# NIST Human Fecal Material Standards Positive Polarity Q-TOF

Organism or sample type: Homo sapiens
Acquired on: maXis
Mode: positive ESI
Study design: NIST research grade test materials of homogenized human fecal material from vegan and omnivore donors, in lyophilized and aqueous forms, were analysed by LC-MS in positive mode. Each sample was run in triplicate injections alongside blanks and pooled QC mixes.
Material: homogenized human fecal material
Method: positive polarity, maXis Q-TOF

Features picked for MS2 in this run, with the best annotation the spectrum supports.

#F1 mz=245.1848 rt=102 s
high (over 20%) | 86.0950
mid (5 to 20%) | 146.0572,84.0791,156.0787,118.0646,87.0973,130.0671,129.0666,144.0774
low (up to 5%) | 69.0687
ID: Ion C12H25N2O3+, likely [M+H]+ of C12H24N2O3; structure open.
Assigned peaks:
  69.0687: C5H9+
  84.0791: C5H10N+
  86.0950: C5H12N+
  118.0646: C8H8N+

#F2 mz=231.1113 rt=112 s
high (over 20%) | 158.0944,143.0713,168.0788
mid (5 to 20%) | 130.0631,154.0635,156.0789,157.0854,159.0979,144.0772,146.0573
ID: Tetrahydroharman-3-carboxylic acid, C13H14N2O2, [M+H]+, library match (level 2). SMILES CC1NC(C(=O)O)Cc2c1[nH]c1ccccc21.
Assigned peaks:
  130.0631: C9H8N+ indolylmethyl (quinolinium)
  146.0573: C9H8NO+
  154.0635: C11H8N+
  156.0789: C11H10N+
  158.0944: C11H12N+
  168.0788: C12H10N+

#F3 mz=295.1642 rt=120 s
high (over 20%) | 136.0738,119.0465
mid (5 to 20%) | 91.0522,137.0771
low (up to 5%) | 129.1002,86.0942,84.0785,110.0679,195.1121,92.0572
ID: H-Tyr-Leu-OH, CC(C)CC(NC(=O)C(N)Cc1ccc(O)cc1)C(=O)O or a close isomer (C15H22N2O4, [M+H]+).
Assigned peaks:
  91.0522: C7H7+
  119.0465: C8H7O+
  136.0738: C8H10NO+
Candidates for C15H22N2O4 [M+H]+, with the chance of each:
  H-Tyr-Leu-OH, CC(C)CC(NC(=O)C(N)Cc1ccc(O)cc1)C(=O)O, p=40%
  H-Tyr-Ile-OH, CCC(C)C(NC(=O)C(N)Cc1ccc(O)cc1)C(=O)O, p=9%
  not listed, p=51%

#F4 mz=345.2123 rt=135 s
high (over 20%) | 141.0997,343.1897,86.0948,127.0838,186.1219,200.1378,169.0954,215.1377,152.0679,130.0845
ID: Ion C15H29N4O5+, likely [M+H]+ of C15H28N4O5; structure open.
Assigned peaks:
  86.0948: C5H12N+
  127.0838: C6H11N2O+
  130.0845: C6H12NO2+
  141.0997: C7H13N2O+
  169.0954: C8H13N2O2+
  186.1219: C8H16N3O2+
  200.1378: C9H18N3O2+
  215.1377: C10H19N2O3+

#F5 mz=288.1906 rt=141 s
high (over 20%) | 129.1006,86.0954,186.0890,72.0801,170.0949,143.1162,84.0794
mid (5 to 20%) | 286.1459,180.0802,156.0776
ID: Ion C13H26N3O4+, likely [M+H]+ of C13H25N3O4; structure open.
Assigned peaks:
  72.0801: C4H10N+
  84.0794: C5H10N+
  86.0954: C5H12N+
  129.1006: C6H13N2O+
  143.1162: C7H15N2O+
  156.0776: C11H10N+
  170.0949: C12H12N+
